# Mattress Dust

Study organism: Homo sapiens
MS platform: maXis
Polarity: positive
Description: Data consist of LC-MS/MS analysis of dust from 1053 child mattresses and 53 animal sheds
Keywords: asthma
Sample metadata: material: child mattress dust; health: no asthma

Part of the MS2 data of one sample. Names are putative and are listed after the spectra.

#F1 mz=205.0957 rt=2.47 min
• [103.051,6.3]
• [115.054,30.3] <C9H7+ loss of C2H6N2O2>
• [116.059,8.2]
• [117.059,19.2]
• [118.065,100.0] <C8H8N+ (piece *c1c[nH]c2ccccc12)>
• [119.069,10.8]
• [127.055,6.1] <C10H7+ loss of CH6N2O2>
• [130.063,19.3] <C9H8N+ indolylmethyl (quinolinium)>
• [131.067,4.1]
• [132.081,33.1] <C9H10N+ (piece *Cc1c[nH]c2ccccc12)>
• [133.091,3.4]
• [142.064,23.9] <C10H8N+ loss of CH5NO2>
• [143.072,51.6]
• [144.080,41.0] <C10H10N+ loss of CH3NO2>
• [145.083,5.7]
• [146.060,78.3] <C9H8NO+ loss of C2H5NO>
• [147.062,13.1]
• [155.060,3.6]
• [158.082,2.9]
• [159.091,17.0] <C10H11N2+ tryptophan immonium>
• [160.092,5.7]
• [170.060,17.6] <C11H8NO+ loss of H2O + NH3>
• [171.061,3.5]
• [188.070,18.6] <C11H10NO2+ loss of NH3>
• [189.076,3.9]
#F2 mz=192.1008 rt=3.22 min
• [106.065,9.1] <C7H8N+ loss of C4H6O2>
• [107.072,5.0]
• [108.080,15.4] <C7H10N+ loss of C4H4O2>
• [117.060,2.6]
• [122.059,11.0] <C7H8NO+ loss of C4H6O>
• [132.081,5.2] <C9H10N+ loss of C2H4O2>
• [134.059,26.4] <C8H8NO+ loss of C3H6O>
• [135.063,3.5]
• [139.060,2.5]
• [148.073,3.5]
• [149.082,3.1]
• [150.090,36.0] <C9H12NO+ loss of C2H2O>
• [151.093,6.0]
• [164.071,6.6] <C9H10NO2+ loss of C2H4>
• [174.091,4.6] <C11H12NO+ loss of H2O>
• [181.073,21.1]
• [192.100,100.0] <C11H14NO2+ precursor>
#F3 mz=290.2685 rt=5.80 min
• [100.075,3.2]
• [106.084,1.2]
• [118.085,9.2] <C5H12NO2+>
• [119.087,2.3]
• [196.205,3.0]
• [210.220,3.2]
• [228.231,29.4] <C14H30NO+ loss of C2H6O2>
• [229.234,3.6]
• [254.248,5.8] <C16H32NO+ loss of 2 H2O>
• [255.250,1.3]
• [272.257,100.0] <C16H34NO2+ loss of H2O>
• [273.260,15.6]
• [274.263,2.3]
• [290.268,13.1] <C16H36NO3+ precursor>
#F4 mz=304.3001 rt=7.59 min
• [91.054,25.2] <C7H7+>
• [92.057,6.3]
• [212.237,100.0] <C14H30N+ loss of C7H8>
• [213.238,12.3]
• [214.245,2.3]
• [256.264,2.3]
• [304.300,87.2] <C21H38N+ precursor>
#F5 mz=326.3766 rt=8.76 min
• [184.204,4.0] <C12H26N+>
• [186.221,21.8] <C12H28N+>
• [187.223,2.9]
• [326.377,100.0] <C22H48N+ precursor>
#F6 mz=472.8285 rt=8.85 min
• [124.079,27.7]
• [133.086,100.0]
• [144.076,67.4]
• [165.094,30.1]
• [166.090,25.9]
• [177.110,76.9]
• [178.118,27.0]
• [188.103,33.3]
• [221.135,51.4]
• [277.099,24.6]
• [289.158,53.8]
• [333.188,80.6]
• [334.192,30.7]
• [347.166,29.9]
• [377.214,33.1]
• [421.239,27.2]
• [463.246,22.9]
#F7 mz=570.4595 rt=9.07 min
• [89.057,3.8]
• [111.115,2.3]
• [113.132,3.7]
• [117.090,6.1] <C6H13O2+>
• [127.148,8.7] <C9H19+>
• [131.068,3.9]
• [133.085,100.0] <C6H13O3+>
• [134.088,9.8]
• [135.096,2.5]
• [141.160,4.3]
• [151.096,2.4]
• [161.118,3.0]
• [175.095,3.6]
• [177.111,66.2]
• [178.116,6.8]
• [183.209,21.7] <C13H27+>
• [184.212,3.0]
• [195.122,2.9]
• [221.135,19.2]
• [222.140,2.2]
• [227.236,10.0] <C15H31O+>
• [239.147,6.6] <C10H23O6+>
• [265.163,5.2] <C12H25O6+>
• [271.263,13.0] <C17H35O2+>
• [272.264,4.0]
• [283.174,8.0] <C12H27O7+>
• [315.285,14.8]
• [327.201,9.4] <C14H31O8+>
• [371.228,33.0] <C16H35O9+>
• [372.233,11.0]
• [421.344,2.1]
• [509.401,3.4]
• [553.429,30.0] <C29H61O9+ loss of NH3>
• [554.432,7.2]
• [568.410,2.3]
• [570.454,12.4] <C29H64NO9+ precursor>
#F8 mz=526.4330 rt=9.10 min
• [111.117,2.8]
• [113.133,3.5]
• [117.089,6.4] <C6H13O2+>
• [127.148,6.1] <C9H19+>
• [133.085,100.0]
• [134.089,9.0]
• [135.093,2.5]
• [141.162,2.7]
• [142.164,4.7]
• [151.093,2.3]
• [177.111,58.9]
• [178.114,10.4]
• [179.121,3.2]
• [183.208,22.7]
• [184.210,2.3]
• [195.121,9.0] <C8H19O5+>
• [221.135,13.6]
• [222.145,2.2]
• [227.237,11.1] <C15H31O+>
• [239.147,4.7] <C10H23O6+>
• [265.161,4.0]
• [271.261,12.7] <C17H35O2+>
• [272.264,7.6]
• [283.172,10.8]
• [284.175,3.6]
• [315.287,8.0]
• [316.294,3.7]
• [327.200,28.3] <C14H31O8+>
• [328.203,4.2]
• [421.344,2.4]
• [465.374,5.7] <C25H53O7+ loss of C2H7NO>
• [509.403,23.3] <C27H57O8+ loss of NH3>
• [510.404,8.3]
• [511.407,2.5]
• [526.429,5.4] <C27H60NO8+ precursor>
#F9 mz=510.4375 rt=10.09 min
• [89.064,5.3]
• [97.104,7.7]
• [133.085,100.0]
• [134.088,10.3]
• [135.088,5.4]
• [155.177,7.9]
• [177.111,58.2]
• [178.112,5.5]
• [195.123,16.7] <C8H19O5+>
• [212.244,5.9]
• [221.138,10.9]
• [239.147,26.3] <C10H23O6+>
• [240.150,10.2]
• [283.174,66.7] <C12H27O7+>
• [284.175,16.7]
• [343.315,6.4]
• [493.408,17.3] <C27H57O7+ loss of NH3>
• [494.412,6.8]

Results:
F1 (205.0957): Level 2: Tryptophan | C11H12N2O2 | [M+H]+ | c12ccccc1c(CC(N)C(=O)O)c[nH]2
F2 (192.1008): Composition C11H14NO2+; not identified further.
F3 (290.2685): Ion formula probably C16H36NO3+.
F4 (304.3001): Benzododecinium, CCCCCCCCCCCC[N+](C)(C)Cc1ccccc1 or a close isomer (C21H38N, [M]+).
Chance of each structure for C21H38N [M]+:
Benzododecinium, CCCCCCCCCCCC[N+](C)(C)Cc1ccccc1, p=0.97
other, p=0.03
F5 (326.3766): Didecyl-dimethylammonium, CCCCCCCCCC[N+](C)(C)CCCCCCCCCC or a close isomer (C22H48N, [M]+).
Chance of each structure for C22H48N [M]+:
Didecyl-dimethylammonium, CCCCCCCCCC[N+](C)(C)CCCCCCCCCC, p=0.96
other, p=0.04
F6 (472.8285): No annotation.
F7 (570.4595): Likely formula C29H60O9 ([M+NH4]+, ion C29H64NO9+).
Chance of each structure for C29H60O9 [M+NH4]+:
CCCCCCCCCCCCCOCCOCCOCCOCCOCCOCCOCCOCCO, p=0.28
CC(C)CCCCCCCCCCOCCOCCOCCOCCOCCOCCOCCOCCO, p=0.10
other, p=0.62
F8 (526.4330): Likely formula C27H56O8 ([M+NH4]+, ion C27H60NO8+).
Chance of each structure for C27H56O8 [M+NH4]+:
CCCCCCCCCCCCCOCCOCCOCCOCCOCCOCCOCCO, p=0.23
CC(C)CCCCCCCCCCOCCOCCOCCOCCOCCOCCOCCO, p=0.15
other, p=0.62
F9 (510.4375): Likely formula C27H56O7 ([M+NH4]+, ion C27H60NO7+).
Chance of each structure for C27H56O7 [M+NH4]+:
CCCCCCCCCCCCCCCOCCOCCOCCOCCOCCOCCO, p=0.45
other, p=0.55
